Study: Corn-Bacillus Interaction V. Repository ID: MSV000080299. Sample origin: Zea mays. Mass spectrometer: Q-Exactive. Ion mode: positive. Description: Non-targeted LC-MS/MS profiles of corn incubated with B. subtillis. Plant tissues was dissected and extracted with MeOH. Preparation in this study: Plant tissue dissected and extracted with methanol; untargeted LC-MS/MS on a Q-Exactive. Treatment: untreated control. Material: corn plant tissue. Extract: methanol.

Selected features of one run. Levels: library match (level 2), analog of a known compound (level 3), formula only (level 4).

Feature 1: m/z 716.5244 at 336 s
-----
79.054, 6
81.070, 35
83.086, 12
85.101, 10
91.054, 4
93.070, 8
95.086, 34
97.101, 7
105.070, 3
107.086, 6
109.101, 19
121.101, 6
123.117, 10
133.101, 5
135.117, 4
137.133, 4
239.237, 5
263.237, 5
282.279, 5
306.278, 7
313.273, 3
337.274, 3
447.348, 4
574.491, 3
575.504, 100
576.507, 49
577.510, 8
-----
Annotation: Level 3: PE 34:2 | C39H74NO8P | [M+H]+. Only the total of carbons and double bonds is known.
Peak assignments: 575.504 C37H67O4+ (loss of C2H8NO4P) | 306.278 C20H36NO+ | 282.279 C18H36NO+ | 263.237 C18H31O+ | 239.237 C16H31O+ | 135.117 C10H15+ | 133.101 C10H13+ | 123.117 C9H15+ | 121.101 C9H13+ | 109.101 C8H13+ | 107.086 C8H11+ | 97.101 C7H13+ | 95.086 C7H11+ | 93.070 C7H9+ | 85.101 C6H13+ | 83.086 C6H11+ | 81.070 C6H9+ | 79.054 C6H7+

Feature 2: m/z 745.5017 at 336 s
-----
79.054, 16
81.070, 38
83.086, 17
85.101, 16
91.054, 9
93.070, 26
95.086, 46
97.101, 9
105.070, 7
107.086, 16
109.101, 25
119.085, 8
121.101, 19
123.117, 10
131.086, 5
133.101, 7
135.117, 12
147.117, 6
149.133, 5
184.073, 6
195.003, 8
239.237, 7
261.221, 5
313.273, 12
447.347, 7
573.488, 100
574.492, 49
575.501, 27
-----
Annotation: C40H74O10P+; most likely C40H73O10P as [M+H]+. No structure assigned. Class: Glycerophospholipids. Estimated probability 0.97.
Peak assignments: 575.501 C37H67O4+ (loss of C3H7O6P) | 573.488 C37H65O4+ (loss of C3H9O6P) | 447.347 C28H47O4+ | 313.273 C19H37O3+ | 261.221 C18H29O+ | 239.237 C16H31O+ | 149.133 C11H17+ | 147.117 C11H15+ | 135.117 C10H15+ | 133.101 C10H13+ | 131.086 C10H11+ | 123.117 C9H15+ | 121.101 C9H13+ | 119.085 C9H11+ | 109.101 C8H13+ | 107.086 C8H11+ | 105.070 C8H9+ | 97.101 C7H13+ | 95.086 C7H11+ | 93.070 C7H9+ | 91.054 C7H7+ | 85.101 C6H13+ | 83.086 C6H11+ | 81.070 C6H9+ | 79.054 C6H7+

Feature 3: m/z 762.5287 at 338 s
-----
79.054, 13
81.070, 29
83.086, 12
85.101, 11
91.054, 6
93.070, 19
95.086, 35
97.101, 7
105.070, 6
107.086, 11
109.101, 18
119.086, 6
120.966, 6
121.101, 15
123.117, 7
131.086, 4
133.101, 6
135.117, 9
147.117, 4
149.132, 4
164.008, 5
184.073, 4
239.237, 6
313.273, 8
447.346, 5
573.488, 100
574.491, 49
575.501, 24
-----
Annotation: [M+NH4]+ of PG 34:3, C40H73O10P (rule-based lipid annotation). Sum composition; the individual chains are not resolved.
Peak assignments: 575.501 C37H67O4+ (loss of C3H10NO6P) | 573.488 C37H65O4+ (loss of C3H12NO6P) | 447.346 C28H47O4+ | 313.273 C19H37O3+ | 239.237 C16H31O+ | 147.117 C11H15+ | 135.117 C10H15+ | 133.101 C10H13+ | 131.086 C10H11+ | 123.117 C9H15+ | 121.101 C9H13+ | 119.086 C9H11+ | 109.101 C8H13+ | 107.086 C8H11+ | 105.070 C8H9+ | 97.101 C7H13+ | 95.086 C7H11+ | 93.070 C7H9+ | 91.054 C7H7+ | 85.101 C6H13+ | 83.086 C6H11+ | 81.070 C6H9+ | 79.054 C6H7+

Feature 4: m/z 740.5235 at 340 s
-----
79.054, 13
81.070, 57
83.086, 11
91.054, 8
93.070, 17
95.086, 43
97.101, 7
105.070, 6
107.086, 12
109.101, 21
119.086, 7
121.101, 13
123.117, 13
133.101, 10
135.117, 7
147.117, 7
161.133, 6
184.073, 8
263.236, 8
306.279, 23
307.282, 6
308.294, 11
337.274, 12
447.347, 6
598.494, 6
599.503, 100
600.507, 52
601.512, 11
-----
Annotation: The ion is C41H75NO8P+. Class: Glycerophospholipids. Estimated probability 1.00.
Peak assignments: 599.503 C39H67O4+ (loss of C2H8NO4P) | 598.494 C35H69NO4P+ (loss of C6H6O4) | 447.347 C28H47O4+ | 337.274 C21H37O3+ | 308.294 C20H38NO+ | 306.279 C20H36NO+ | 263.236 C18H31O+ | 184.073 C5H15NO4P+ | 161.133 C12H17+ | 147.117 C11H15+ | 135.117 C10H15+ | 133.101 C10H13+ | 123.117 C9H15+ | 121.101 C9H13+ | 119.086 C9H11+ | 109.101 C8H13+ | 107.086 C8H11+ | 105.070 C8H9+ | 97.101 C7H13+ | 95.086 C7H11+ | 93.070 C7H9+ | 91.054 C7H7+ | 83.086 C6H11+ | 81.070 C6H9+ | 79.054 C6H7+

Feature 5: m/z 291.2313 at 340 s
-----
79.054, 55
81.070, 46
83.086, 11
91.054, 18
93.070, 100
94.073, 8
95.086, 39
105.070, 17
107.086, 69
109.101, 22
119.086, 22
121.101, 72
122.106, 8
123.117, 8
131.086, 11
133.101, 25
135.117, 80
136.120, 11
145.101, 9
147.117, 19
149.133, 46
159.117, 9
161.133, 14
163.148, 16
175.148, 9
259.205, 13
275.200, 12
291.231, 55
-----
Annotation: The ion is C19H31O2+. Class: Fatty Acyls. Estimated probability 1.00.
Peak assignments: 291.231 C19H31O2+ (precursor) | 275.200 C18H27O2+ (loss of CH4) | 259.205 C18H27O+ (loss of CH4O) | 175.148 C13H19+ (loss of C6H12O2) | 163.148 C12H19+ (loss of C7H12O2) | 161.133 C12H17+ (loss of C7H14O2) | 159.117 C12H15+ (loss of C7H16O2) | 149.133 C11H17+ (loss of C8H14O2) | 147.117 C11H15+ (loss of C8H16O2) | 145.101 C11H13+ (loss of C8H18O2) | 135.117 C10H15+ (loss of C9H16O2) | 133.101 C10H13+ (loss of C9H18O2) | 131.086 C10H11+ (loss of C9H20O2) | 123.117 C9H15+ (loss of C10H16O2) | 121.101 C9H13+ (loss of C10H18O2) | 119.086 C9H11+ (loss of C10H20O2) | 109.101 C8H13+ (loss of C11H18O2) | 107.086 C8H11+ (loss of C11H20O2) | 105.070 C8H9+ (loss of C11H22O2) | 95.086 C7H11+ (loss of C12H20O2) | 93.070 C7H9+ (loss of C12H22O2) | 91.054 C7H7+ | 83.086 C6H11+ | 81.070 C6H9+ | 79.054 C6H7+

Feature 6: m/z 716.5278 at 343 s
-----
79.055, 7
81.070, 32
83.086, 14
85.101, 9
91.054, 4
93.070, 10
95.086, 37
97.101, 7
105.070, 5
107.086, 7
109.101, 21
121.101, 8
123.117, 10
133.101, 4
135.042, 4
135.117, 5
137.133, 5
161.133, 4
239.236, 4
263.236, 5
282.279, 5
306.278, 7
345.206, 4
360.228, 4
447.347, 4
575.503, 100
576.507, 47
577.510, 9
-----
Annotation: The ion is C39H75NO8P+. Class: Glycerophospholipids. Estimated probability 1.00.
Peak assignments: 575.503 C37H67O4+ (loss of C2H8NO4P) | 447.347 C28H47O4+ | 360.228 C18H35NO4P+ | 306.278 C20H36NO+ | 282.279 C18H36NO+ | 263.236 C18H31O+ | 239.236 C16H31O+ | 161.133 C12H17+ | 137.133 C10H17+ | 135.117 C10H15+ | 133.101 C10H13+ | 123.117 C9H15+ | 121.101 C9H13+ | 109.101 C8H13+ | 107.086 C8H11+ | 105.070 C8H9+ | 97.101 C7H13+ | 95.086 C7H11+ | 93.070 C7H9+ | 85.101 C6H13+ | 83.086 C6H11+ | 81.070 C6H9+ | 79.055 C6H7+

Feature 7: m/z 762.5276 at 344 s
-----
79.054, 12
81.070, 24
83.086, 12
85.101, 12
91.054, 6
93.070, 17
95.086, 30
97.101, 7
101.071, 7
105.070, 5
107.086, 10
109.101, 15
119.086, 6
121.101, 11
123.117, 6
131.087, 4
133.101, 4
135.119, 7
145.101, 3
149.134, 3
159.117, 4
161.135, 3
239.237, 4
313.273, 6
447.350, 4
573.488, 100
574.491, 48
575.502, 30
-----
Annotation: Level 3: PG 34:3 | C40H73O10P | [M+NH4]+.
Peak assignments: 575.502 C37H67O4+ (loss of C3H10NO6P) | 573.488 C37H65O4+ (loss of C3H12NO6P) | 313.273 C19H37O3+ | 133.101 C10H13+ | 123.117 C9H15+ | 121.101 C9H13+ | 119.086 C9H11+ | 109.101 C8H13+ | 107.086 C8H11+ | 105.070 C8H9+ | 97.101 C7H13+ | 95.086 C7H11+ | 93.070 C7H9+ | 91.054 C7H7+ | 85.101 C6H13+ | 83.086 C6H11+ | 81.070 C6H9+ | 79.054 C6H7+

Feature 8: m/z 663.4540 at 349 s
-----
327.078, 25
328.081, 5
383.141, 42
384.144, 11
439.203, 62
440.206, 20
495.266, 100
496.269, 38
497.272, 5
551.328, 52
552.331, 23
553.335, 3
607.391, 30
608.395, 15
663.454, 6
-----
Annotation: [M+H]+ of Tris(2,4-di-tert-butylphenyl)phosphate (C42H63O4P); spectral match. CC(C)(C)c1ccc(OP(=O)(Oc2ccc(C(C)(C)C)cc2C(C)(C)C)Oc2ccc(C(C)(C)C)cc2C(C)(C)C)c(C(C)(C)C)c1.
Peak assignments: 663.454 C42H64O4P+ (precursor) | 608.395 C38H57O4P+• | 607.391 C38H56O4P+ (loss of C4H8) | 551.328 C34H48O4P+ (loss of C8H16) | 495.266 C30H40O4P+ (loss of C12H24) | 439.203 C26H32O4P+ | 383.141 C22H24O4P+ | 327.078 C18H16O4P+

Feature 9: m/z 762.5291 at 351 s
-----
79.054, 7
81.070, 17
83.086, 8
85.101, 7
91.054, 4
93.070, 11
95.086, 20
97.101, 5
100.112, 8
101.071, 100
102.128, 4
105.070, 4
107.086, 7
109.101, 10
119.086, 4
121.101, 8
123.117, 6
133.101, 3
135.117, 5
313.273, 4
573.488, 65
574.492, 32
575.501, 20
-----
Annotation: PG 34:3, C40H73O10P, [M+NH4]+; phosphatidylglycerol (or its isomer BMP) by its class-specific fragments. Sum composition; the individual chains are not resolved.
Peak assignments: 575.501 C37H67O4+ (loss of C3H10NO6P) | 573.488 C37H65O4+ (loss of C3H12NO6P) | 313.273 C19H37O3+ | 135.117 C10H15+ | 123.117 C9H15+ | 121.101 C9H13+ | 109.101 C8H13+ | 107.086 C8H11+ | 100.112 C6H14N+ | 97.101 C7H13+ | 95.086 C7H11+ | 93.070 C7H9+ | 85.101 C6H13+ | 83.086 C6H11+ | 81.070 C6H9+ | 79.054 C6H7+

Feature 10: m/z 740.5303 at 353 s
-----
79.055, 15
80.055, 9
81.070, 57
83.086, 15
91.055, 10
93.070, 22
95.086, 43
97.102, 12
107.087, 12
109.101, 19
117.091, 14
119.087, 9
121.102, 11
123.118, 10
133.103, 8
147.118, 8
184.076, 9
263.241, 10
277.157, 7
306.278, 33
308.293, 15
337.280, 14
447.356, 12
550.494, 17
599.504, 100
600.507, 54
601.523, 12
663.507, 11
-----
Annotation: The ion is C41H75NO8P+. Class: Glycerophospholipids. Estimated probability 1.00.
Peak assignments: 601.523 C39H69O4+ (loss of C2H6NO4P) | 600.507 C35H71NO4P+ (loss of C6H4O4) | 599.504 C39H67O4+ (loss of C2H8NO4P) | 550.494 C31H69NO4P+ (loss of C10H6O4) | 308.293 C20H38NO+ | 306.278 C20H36NO+ | 184.076 C12H10NO+ | 121.102 C9H13+ | 117.091 C6H13O2+ | 109.101 C8H13+ | 107.087 C8H11+ | 97.102 C7H13+ | 95.086 C7H11+ | 93.070 C7H9+ | 91.055 C7H7+ | 83.086 C6H11+ | 81.070 C6H9+ | 79.055 C6H7+

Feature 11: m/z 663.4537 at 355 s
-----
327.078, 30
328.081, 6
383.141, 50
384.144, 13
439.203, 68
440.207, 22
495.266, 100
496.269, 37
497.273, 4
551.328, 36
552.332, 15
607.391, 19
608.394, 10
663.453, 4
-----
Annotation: [M+H]+ of Tris(2,4-di-tert-butylphenyl)phosphate (C42H63O4P); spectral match. CC(C)(C)c1ccc(OP(=O)(Oc2ccc(C(C)(C)C)cc2C(C)(C)C)Oc2ccc(C(C)(C)C)cc2C(C)(C)C)c(C(C)(C)C)c1. (Organic acids and derivatives / Organic phosphoric acids and derivatives).
Peak assignments: 663.453 C42H64O4P+ (precursor) | 607.391 C38H56O4P+ (loss of C4H8) | 551.328 C34H48O4P+ (loss of C8H16) | 495.266 C30H40O4P+ (loss of C12H24) | 439.203 C26H32O4P+ | 383.141 C22H24O4P+ | 327.078 C18H16O4P+

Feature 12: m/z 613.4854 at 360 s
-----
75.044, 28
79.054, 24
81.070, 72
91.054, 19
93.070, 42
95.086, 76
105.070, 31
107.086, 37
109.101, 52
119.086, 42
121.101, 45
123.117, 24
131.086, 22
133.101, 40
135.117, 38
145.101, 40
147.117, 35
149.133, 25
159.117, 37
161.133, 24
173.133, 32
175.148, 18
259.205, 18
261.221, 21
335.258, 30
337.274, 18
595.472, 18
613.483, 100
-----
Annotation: C39H65O5+; most likely C39H64O5 as [M+H]+. No structure assigned. Class: Glycerolipids. Estimated probability 0.94.
Peak assignments: 613.483 C39H65O5+ (precursor) | 595.472 C39H63O4+ (loss of H2O) | 337.274 C21H37O3+ | 335.258 C21H35O3+ | 261.221 C18H29O+ | 259.205 C18H27O+ | 175.148 C13H19+ | 173.133 C13H17+ | 161.133 C12H17+ | 159.117 C12H15+ | 149.133 C11H17+ | 147.117 C11H15+ | 145.101 C11H13+ | 135.117 C10H15+ | 133.101 C10H13+ | 131.086 C10H11+ | 123.117 C9H15+ | 121.101 C9H13+ | 119.086 C9H11+ | 109.101 C8H13+ | 107.086 C8H11+ | 105.070 C8H9+ | 95.086 C7H11+ | 93.070 C7H9+ | 91.054 C7H7+ | 81.070 C6H9+ | 79.054 C6H7+ | 75.044 C3H7O2+

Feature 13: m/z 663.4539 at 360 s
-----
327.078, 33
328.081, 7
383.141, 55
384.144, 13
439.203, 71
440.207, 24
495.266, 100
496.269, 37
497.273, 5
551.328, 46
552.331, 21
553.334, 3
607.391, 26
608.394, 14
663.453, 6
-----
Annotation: Putatively Tris(2,4-di-tert-butylphenyl)phosphate (C42H63O4P, [M+H]+): CC(C)(C)c1cc(C(C)(C)C)ccc1OP(=O)(Oc1ccc(C(C)(C)C)cc1C(C)(C)C)Oc1ccc(C(C)(C)C)cc1C(C)(C)C.
Peak assignments: 663.453 C42H64O4P+ (precursor) | 607.391 C38H56O4P+ (loss of C4H8) | 551.328 C34H48O4P+ (loss of C8H16) | 495.266 C30H40O4P+ (loss of C12H24) | 439.203 C26H32O4P+ | 383.141 C22H24O4P+ | 327.078 C18H16O4P+

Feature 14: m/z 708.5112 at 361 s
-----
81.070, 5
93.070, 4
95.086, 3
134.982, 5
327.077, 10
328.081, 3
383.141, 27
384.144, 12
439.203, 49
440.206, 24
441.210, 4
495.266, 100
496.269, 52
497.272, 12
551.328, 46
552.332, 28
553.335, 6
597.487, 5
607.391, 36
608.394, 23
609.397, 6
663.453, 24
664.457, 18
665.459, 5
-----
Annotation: Unassigned.

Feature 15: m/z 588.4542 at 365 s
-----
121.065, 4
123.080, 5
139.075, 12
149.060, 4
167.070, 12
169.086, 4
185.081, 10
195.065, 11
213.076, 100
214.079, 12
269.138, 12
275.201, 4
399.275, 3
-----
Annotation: Unassigned.

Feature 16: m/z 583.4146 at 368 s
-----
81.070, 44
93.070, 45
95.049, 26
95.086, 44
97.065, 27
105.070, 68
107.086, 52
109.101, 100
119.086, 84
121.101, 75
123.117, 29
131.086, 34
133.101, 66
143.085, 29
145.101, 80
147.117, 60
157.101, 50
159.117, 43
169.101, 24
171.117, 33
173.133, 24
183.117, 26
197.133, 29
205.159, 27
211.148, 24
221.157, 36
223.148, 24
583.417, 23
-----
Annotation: Level 3: related to the [M+H]+ ion of Astaxanthin, CC(C=CC=C(C)C=CC1C(C)C(=O)C(=O)CC1(C)C)=CC=CC=C(C)C=CC=C(C)C=CC1C(C)C(=O)C(=O)CC1(C)C, with +H2 -O (-13.9793 Da). So [M+H]+ of C40H54O3. The formula is firmer than the structure.
Peak assignments: 583.417 C40H55O3+ (precursor) | 223.148 C17H19+ | 211.148 C16H19+ | 197.133 C15H17+ | 183.117 C14H15+ | 173.133 C13H17+ | 171.117 C13H15+ | 169.101 C13H13+ | 159.117 C12H15+ | 157.101 C12H13+ | 147.117 C11H15+ | 145.101 C11H13+ | 143.085 C11H11+ | 133.101 C10H13+ | 131.086 C10H11+ | 123.117 C9H15+ | 121.101 C9H13+ | 119.086 C9H11+ | 109.101 C8H13+ | 107.086 C8H11+ | 105.070 C8H9+ | 97.065 C6H9O+ | 95.086 C7H11+ | 95.049 C6H7O+ | 93.070 C7H9+ | 81.070 C6H9+

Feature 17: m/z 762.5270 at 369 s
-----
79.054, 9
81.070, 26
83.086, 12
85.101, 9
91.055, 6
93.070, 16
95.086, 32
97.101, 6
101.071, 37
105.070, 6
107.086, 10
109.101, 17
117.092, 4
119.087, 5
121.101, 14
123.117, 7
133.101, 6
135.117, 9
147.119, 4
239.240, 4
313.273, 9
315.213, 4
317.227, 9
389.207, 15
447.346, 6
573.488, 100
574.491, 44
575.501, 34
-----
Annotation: [M+NH4]+ of PG 34:3, C40H73O10P (rule-based lipid annotation).
Peak assignments: 575.501 C37H67O4+ (loss of C3H10NO6P) | 573.488 C37H65O4+ (loss of C3H12NO6P) | 447.346 C28H47O4+ | 389.207 C19H34O6P+ | 317.227 C24H29+ | 315.213 C24H27+ | 313.273 C19H37O3+ | 135.117 C10H15+ | 133.101 C10H13+ | 123.117 C9H15+ | 121.101 C9H13+ | 119.087 C9H11+ | 109.101 C8H13+ | 107.086 C8H11+ | 105.070 C8H9+ | 97.101 C7H13+ | 95.086 C7H11+ | 93.070 C7H9+ | 91.055 C7H7+ | 85.101 C6H13+ | 83.086 C6H11+ | 81.070 C6H9+ | 79.054 C6H7+

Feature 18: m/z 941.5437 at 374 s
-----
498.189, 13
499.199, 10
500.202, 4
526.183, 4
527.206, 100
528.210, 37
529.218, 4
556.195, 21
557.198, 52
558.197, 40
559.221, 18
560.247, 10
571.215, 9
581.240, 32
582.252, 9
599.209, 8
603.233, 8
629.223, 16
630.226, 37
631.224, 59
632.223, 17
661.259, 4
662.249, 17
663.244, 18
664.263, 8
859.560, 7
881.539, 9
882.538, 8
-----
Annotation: Unknown.

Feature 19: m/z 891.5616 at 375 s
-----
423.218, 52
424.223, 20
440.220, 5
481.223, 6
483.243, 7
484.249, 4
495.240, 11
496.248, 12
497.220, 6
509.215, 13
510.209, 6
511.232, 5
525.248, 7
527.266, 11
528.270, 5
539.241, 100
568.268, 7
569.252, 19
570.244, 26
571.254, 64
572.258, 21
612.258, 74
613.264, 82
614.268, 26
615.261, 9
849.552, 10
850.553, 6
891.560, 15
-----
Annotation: Unassigned.

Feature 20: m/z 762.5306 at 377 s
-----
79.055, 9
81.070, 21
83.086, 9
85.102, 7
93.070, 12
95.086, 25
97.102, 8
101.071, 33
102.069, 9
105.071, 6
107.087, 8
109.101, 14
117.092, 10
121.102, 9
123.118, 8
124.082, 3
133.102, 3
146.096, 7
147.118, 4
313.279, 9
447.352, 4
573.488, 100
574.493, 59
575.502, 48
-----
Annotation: Ion formula probably C40H77NO10P+. Estimated probability 0.58.
Peak assignments: 575.502 C37H67O4+ (loss of C3H10NO6P) | 574.493 C33H69NO4P+ (loss of C7H8O6) | 573.488 C37H65O4+ (loss of C3H12NO6P) | 123.118 C9H15+ | 121.102 C9H13+ | 117.092 C6H13O2+ | 109.101 C8H13+ | 107.087 C8H11+ | 105.071 C8H9+ | 97.102 C7H13+ | 95.086 C7H11+ | 93.070 C7H9+ | 85.102 C6H13+ | 83.086 C6H11+ | 81.070 C6H9+ | 79.055 C6H7+

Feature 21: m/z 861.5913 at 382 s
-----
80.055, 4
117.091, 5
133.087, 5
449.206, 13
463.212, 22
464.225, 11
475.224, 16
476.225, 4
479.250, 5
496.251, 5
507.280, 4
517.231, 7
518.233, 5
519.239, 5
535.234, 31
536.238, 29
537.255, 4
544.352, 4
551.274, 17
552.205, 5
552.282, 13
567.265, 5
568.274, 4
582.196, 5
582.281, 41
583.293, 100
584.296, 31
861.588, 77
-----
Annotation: Unassigned.

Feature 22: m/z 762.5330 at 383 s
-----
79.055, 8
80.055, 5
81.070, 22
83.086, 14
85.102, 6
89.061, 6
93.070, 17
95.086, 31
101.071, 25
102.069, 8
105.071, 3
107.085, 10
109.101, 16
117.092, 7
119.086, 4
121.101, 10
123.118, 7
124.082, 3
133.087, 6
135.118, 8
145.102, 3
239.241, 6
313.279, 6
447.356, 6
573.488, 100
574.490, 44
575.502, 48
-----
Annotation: Level 3: PG 34:3 | C40H73O10P | [M+NH4]+.
Peak assignments: 575.502 C37H67O4+ (loss of C3H10NO6P) | 573.488 C37H65O4+ (loss of C3H12NO6P) | 135.118 C10H15+ | 123.118 C9H15+ | 121.101 C9H13+ | 117.092 C6H13O2+ | 109.101 C8H13+ | 107.085 C8H11+ | 95.086 C7H11+ | 93.070 C7H9+ | 85.102 C6H13+ | 83.086 C6H11+ | 81.070 C6H9+ | 79.055 C6H7+
